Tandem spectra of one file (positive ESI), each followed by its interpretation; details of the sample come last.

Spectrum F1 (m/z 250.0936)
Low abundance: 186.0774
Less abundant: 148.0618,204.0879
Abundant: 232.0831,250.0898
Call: Likely formula C10H11N5O3 ([M+H]+, ion C10H12N5O3+). Estimated probability 0.97. tR 55 s.
Annotated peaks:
148.0618 C6H6N5+
186.0774 C9H8N5+ (loss of CH2O2 + H2O)
204.0879 C9H10N5O+ (loss of CH2O2)
232.0831 C10H10N5O2+ (loss of H2O)
Chance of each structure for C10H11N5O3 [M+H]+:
O=C(O)C(=CCNc1ncnc2nc[nH]c12)CO (in silico) (0.08)
8,5'-Cyclo-2'-deoxyadenosine, Nc1ncnc2c1nc1n2C2CC(O)C(O2)C1O (0.06)
other (0.86)

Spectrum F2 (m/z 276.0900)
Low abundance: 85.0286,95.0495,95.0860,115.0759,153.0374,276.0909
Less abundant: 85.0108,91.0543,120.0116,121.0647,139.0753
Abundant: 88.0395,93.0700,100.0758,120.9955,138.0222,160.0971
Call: Likely formula C11H17NO5S ([M+H]+, ion C11H18NO5S+). Likely class: Carboxylic acids and derivatives. Estimated probability 0.90. tR 119 s.
Annotated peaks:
85.0108 C4H5S+
88.0395 C3H6NO2+
91.0543 C7H7+
93.0700 C7H9+
95.0495 C6H7O+
100.0758 C5H10NO+
115.0759 C6H11O2+
120.0116 C3H6NO2S+
120.9955 C3H5O3S+
121.0647 C8H9O+
138.0222 C3H8NO3S+
139.0753 C8H11O2+
160.0971 C7H14NO3+
276.0909 precursor

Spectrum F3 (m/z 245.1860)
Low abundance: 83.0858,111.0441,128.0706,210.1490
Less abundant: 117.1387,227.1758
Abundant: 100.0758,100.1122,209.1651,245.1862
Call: Likely formula C12H24N2O3 ([M+H]+, ion C12H25N2O3+). Estimated probability 0.97. tR 127 s.
Annotated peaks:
83.0858 C6H11+
100.0758 C5H10NO+
100.1122 C6H14N+
117.1387 C6H17N2+
209.1651 C12H21N2O+ (loss of 2 H2O)
210.1490 C12H20NO2+ (loss of H2O + NH3)
227.1758 C12H23N2O2+ (loss of H2O)
245.1862 precursor
Chance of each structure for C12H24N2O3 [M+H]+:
6-(6-aminohexylamino)-6-oxohexanoic acid, NCCCCCCNC(=O)CCCCC(=O)O (in silico) (0.22)
other (0.78)

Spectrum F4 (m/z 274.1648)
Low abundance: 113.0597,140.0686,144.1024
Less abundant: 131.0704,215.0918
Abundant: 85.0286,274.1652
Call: Lipid: CAR 6:1;O (C13H23NO5, [M+H]+). tR 117 s.
Annotated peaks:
85.0286 C4H5O2+
113.0597 C6H9O2+
131.0704 C6H11O3+
144.1024 C7H14NO2+
215.0918 C10H15O5+ (loss of C3H9N)
274.1652 precursor

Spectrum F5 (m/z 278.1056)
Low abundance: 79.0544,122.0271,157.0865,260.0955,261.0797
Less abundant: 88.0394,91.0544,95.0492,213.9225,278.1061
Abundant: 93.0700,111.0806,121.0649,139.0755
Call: Likely formula C11H19NO5S ([M+H]+, ion C11H20NO5S+). Likely class: Carboxylic acids and derivatives. Estimated probability 0.78. tR 95 s.
Annotated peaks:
88.0394 C3H6NO2+
91.0544 C7H7+
93.0700 C7H9+
95.0492 C6H7O+
111.0806 C7H11O+
121.0649 C8H9O+
139.0755 C8H11O2+
278.1061 precursor

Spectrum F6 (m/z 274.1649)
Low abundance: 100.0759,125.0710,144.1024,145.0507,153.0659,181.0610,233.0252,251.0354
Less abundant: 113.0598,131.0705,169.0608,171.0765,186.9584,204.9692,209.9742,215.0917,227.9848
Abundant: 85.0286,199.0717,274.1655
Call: CAR 6:1;O, C13H23NO5, [M+H]+; acylcarnitine by its class-specific fragments. tR 42 s.
Annotated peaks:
85.0286 C4H5O2+
100.0759 C5H10NO+
113.0598 C6H9O2+
131.0705 C6H11O3+
144.1024 C7H14NO2+
145.0507 C6H9O4+
215.0917 C10H15O5+ (loss of C3H9N)
274.1655 precursor

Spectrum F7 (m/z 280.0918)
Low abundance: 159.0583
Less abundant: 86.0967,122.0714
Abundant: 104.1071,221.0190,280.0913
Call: Glycero-3-phosphocholine, C[N+](C)(C)CCOP(=O)([O-])OCC(O)CO; C8H20NO6P, [M+Na]+. No standard was run. Likely class: Glycerophospholipids. Estimated probability 0.97. tR 38 s.
Annotated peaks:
86.0967 C5H12N+
104.1071 C5H14NO+ choline
221.0190 C5H11NaO6P+ (loss of C3H9N)
280.0913 precursor
Chance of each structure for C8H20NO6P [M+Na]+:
Glycero-3-phosphocholine, C[N+](C)(C)CCOP(=O)([O-])OCC(O)CO (0.97)
other (0.03)

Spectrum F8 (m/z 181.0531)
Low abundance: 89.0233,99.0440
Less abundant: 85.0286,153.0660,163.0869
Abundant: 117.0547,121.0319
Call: Likely formula C6H12O4S ([M+H]+, ion C6H13O4S+). Estimated probability 0.90. tR 59 s.
Annotated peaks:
85.0286 C4H5O2+ (loss of C2H8O2S)
89.0233 C3H5O3+ (loss of C3H8OS)
117.0547 C5H9O3+ (loss of CH4OS)
121.0319 C4H9O2S+ (loss of C2H4O2)

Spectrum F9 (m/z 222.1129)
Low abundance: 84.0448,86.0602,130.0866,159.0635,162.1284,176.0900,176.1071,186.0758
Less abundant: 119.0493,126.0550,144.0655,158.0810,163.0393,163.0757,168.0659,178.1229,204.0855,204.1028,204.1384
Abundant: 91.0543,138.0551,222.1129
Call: Ion formula C12H16NO3+; adduct and structure open. Estimated probability 0.98. tR 40 s.
Annotated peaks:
84.0448 C4H6NO+
86.0602 C4H8NO+
91.0543 C7H7+
119.0493 C8H7O+
126.0550 C6H8NO2+ (loss of C6H8O)
130.0866 C6H12NO2+ (loss of C6H4O)
138.0551 C7H8NO2+ (loss of C5H8O)
144.0655 C6H10NO3+ (loss of C6H6)
158.0810 C7H12NO3+ (loss of C5H4)
163.0393 C9H7O3+ (loss of C3H9N)
163.0757 C10H11O2+ (loss of C2H5NO)
168.0659 C8H10NO3+ (loss of C4H6)
176.1071 C11H14NO+ (loss of CH2O2)
178.1229 C11H16NO+ (loss of CO2)
204.1028 C12H14NO2+ (loss of H2O)
222.1129 precursor

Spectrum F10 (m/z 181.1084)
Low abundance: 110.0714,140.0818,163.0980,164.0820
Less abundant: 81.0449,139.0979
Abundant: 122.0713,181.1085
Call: Ion formula C8H13N4O+; adduct and structure open. Likely class: Diazines. Estimated probability 1.00. tR 51 s.
Annotated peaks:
81.0449 C4H5N2+
122.0713 C6H8N3+ (loss of C2H5NO)
139.0979 C6H11N4+ (loss of C2H2O)
140.0818 C6H10N3O+ (loss of C2H3N)
163.0980 C8H11N4+ (loss of H2O)
164.0820 C8H10N3O+ (loss of NH3)
181.1085 precursor

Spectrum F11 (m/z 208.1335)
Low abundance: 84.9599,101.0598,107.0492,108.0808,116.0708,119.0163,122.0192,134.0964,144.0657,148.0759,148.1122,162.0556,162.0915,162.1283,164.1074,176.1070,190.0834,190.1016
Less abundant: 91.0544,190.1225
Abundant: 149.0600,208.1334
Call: Ion formula C12H18NO2+; adduct and structure open. Estimated probability 0.98. tR 39 s.
Annotated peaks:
91.0544 C7H7+
101.0598 C5H9O2+
107.0492 C7H7O+
108.0808 C7H10N+
116.0708 C5H10NO2+ (loss of C7H8)
148.0759 C9H10NO+ (loss of C3H8O)
148.1122 C10H14N+ (loss of C2H4O2)
149.0600 C9H9O2+ (loss of C3H9N)
162.0915 C10H12NO+ (loss of C2H6O)
162.1283 C11H16N+ (loss of CH2O2)
164.1074 C10H14NO+ (loss of C2H4O)
176.1070 C11H14NO+ (loss of CH4O)
190.1225 C12H16NO+ (loss of H2O)
208.1334 precursor

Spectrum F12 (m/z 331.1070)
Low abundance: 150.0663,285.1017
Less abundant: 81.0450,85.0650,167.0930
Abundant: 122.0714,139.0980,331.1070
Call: Likely formula C12H18N4O5S ([M+H]+, ion C12H19N4O5S+). Estimated probability 0.95. tR 54 s.
Annotated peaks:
81.0450 C4H5N2+
85.0650 C5H9O+
122.0714 C6H8N3+
139.0980 C6H11N4+
150.0663 C7H8N3O+
167.0930 C7H11N4O+
331.1070 precursor
Chance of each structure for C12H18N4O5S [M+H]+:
CC(=C(CCO)S(=O)(=O)O)N(C=O)Cc1cnc(C)nc1N (0.34)
other (0.66)

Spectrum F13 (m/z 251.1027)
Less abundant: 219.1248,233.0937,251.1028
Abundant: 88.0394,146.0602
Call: Likely formula C12H14N2O4 ([M+H]+, ion C12H15N2O4+). Estimated probability 0.79. tR 122 s.
Annotated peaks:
88.0394 C3H6NO2+
146.0602 C9H8NO+
251.1028 precursor
Chance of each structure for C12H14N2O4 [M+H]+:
COC(=O)C(N)CC1(O)C(=O)Nc2ccccc21 (in silico) (0.10)
other (0.90)

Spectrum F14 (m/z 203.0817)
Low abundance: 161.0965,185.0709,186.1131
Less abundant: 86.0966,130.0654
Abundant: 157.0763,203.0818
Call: Ion formula C11H11N2O2+; adduct and structure open. Estimated probability 1.00. tR 62 s.
Annotated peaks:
130.0654 C9H8N+ (loss of C2H3NO2)
157.0763 C10H9N2+ (loss of CH2O2)
203.0818 precursor

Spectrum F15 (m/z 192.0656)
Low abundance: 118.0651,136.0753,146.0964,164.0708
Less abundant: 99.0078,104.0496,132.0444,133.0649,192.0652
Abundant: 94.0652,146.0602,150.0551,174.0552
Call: Ion formula C10H10NO3+; adduct and structure open. Estimated probability 1.00. tR 94 s.
Annotated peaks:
94.0652 C6H8N+ (loss of C4H2O3)
99.0078 C4H3O3+ (loss of C6H7N)
104.0496 C7H6N+ (loss of C3H4O3)
118.0651 C8H8N+ (loss of C2H2O3)
132.0444 C8H6NO+ (loss of C2H4O2)
133.0649 C9H9O+ (loss of CHNO2)
136.0753 C8H10NO+ (loss of C2O2)
146.0602 C9H8NO+ (loss of CH2O2)
150.0551 C8H8NO2+ (loss of C2H2O)
164.0708 C9H10NO2+ (loss of CO)
174.0552 C10H8NO2+ (loss of H2O)
192.0652 precursor

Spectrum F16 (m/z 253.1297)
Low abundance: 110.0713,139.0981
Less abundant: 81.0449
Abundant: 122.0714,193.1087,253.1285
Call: Ion formula C11H17N4O3+; adduct and structure open. Likely class: Diazines. Estimated probability 0.99. tR 64 s.
Annotated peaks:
81.0449 C4H5N2+
122.0714 C6H8N3+
193.1087 C9H13N4O+ (loss of C2H4O2)
253.1285 precursor
Chance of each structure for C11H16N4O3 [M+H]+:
CC(=O)OCCC(=O)NCc1cnc(C)nc1N (in silico) (0.13)
other (0.87)

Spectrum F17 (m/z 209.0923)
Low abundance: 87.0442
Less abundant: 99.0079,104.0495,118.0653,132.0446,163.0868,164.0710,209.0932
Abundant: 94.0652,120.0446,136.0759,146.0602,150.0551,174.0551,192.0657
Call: [M+H]+, C10H12N2O3, Nc1ccccc1C(=O)CC(N)C(=O)O, Kynurenine [level 2]. tR 43 s.
Annotated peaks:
94.0652 C6H8N+
99.0079 C4H3O3+
104.0495 C7H6N+
118.0653 C8H8N+ (loss of C2H5NO3)
120.0446 C7H6NO+ (loss of C3H7NO2)
132.0446 C8H6NO+ (loss of C2H7NO2)
136.0759 C8H10NO+ (loss of C2H3NO2)
146.0602 C9H8NO+ (loss of CH5NO2)
150.0551 C8H8NO2+ (loss of C2H5NO)
163.0868 C9H11N2O+ (loss of CH2O2)
164.0710 C9H10NO2+ (loss of CH3NO)
174.0551 C10H8NO2+ (loss of H2O + NH3)
192.0657 C10H10NO3+ (loss of NH3)
209.0932 precursor

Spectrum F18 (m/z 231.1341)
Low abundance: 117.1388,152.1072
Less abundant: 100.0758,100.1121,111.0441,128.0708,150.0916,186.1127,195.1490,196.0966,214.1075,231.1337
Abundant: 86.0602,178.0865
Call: Likely formula C10H18N2O4 ([M+H]+, ion C10H19N2O4+). Likely class: Carboxylic acids and derivatives. Estimated probability 0.93. tR 82 s.
Annotated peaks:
86.0602 C4H8NO+
100.0758 C5H10NO+
100.1121 C6H14N+
111.0441 C6H7O2+
128.0708 C6H10NO2+
150.0916 C9H12NO+ (loss of CH7NO3)
178.0865 C10H12NO2+ (loss of 2 H2O + NH3)
186.1127 C9H16NO3+ (loss of CH3NO)
196.0966 C10H14NO3+ (loss of H2O + NH3)
214.1075 C10H16NO4+ (loss of NH3)
231.1337 precursor

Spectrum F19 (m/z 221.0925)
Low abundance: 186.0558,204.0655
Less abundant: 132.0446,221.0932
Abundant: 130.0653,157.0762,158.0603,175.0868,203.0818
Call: Ion formula C11H13N2O3+; adduct and structure open. Likely class: Indoles and derivatives. May be an in-source fragment. Estimated probability 1.00. tR 66 s.
Annotated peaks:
130.0653 C9H8N+ (loss of C2H5NO3)
132.0446 C8H6NO+ (loss of C3H7NO2)
157.0762 C10H9N2+ (loss of CH2O2 + H2O)
158.0603 C10H8NO+ (loss of CH5NO2)
175.0868 C10H11N2O+ (loss of CH2O2)
203.0818 C11H11N2O2+ (loss of H2O)
204.0655 C11H10NO3+ (loss of NH3)
221.0932 precursor

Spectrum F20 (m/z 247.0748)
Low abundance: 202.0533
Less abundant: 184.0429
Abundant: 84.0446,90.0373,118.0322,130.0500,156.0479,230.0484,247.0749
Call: Likely formula C9H14N2O4S ([M+H]+, ion C9H15N2O4S+). Likely class: Carboxylic acids and derivatives. Estimated probability 0.98. tR 57 s.
Annotated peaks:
84.0446 C4H6NO+
90.0373 C3H8NS+
118.0322 C4H8NOS+
130.0500 C5H8NO3+
156.0479 C7H10NOS+ (loss of C2H5NO3)
184.0429 C8H10NO2S+ (loss of CH5NO2)
202.0533 C8H12NO3S+ (loss of CH3NO)
230.0484 C9H12NO4S+ (loss of NH3)
247.0749 precursor
Chance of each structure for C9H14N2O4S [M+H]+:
NC(CCC(=O)NC1CCSC1=O)C(=O)O (in silico) (0.17)
other (0.83)

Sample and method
Species: Pseudo-nitzschia subpacifica
Mass spectrometer: Q-Exactive
Material: culture dissolved organic matter
Extract: unfiltered
Study: Pseudonitzschia Metabolomes
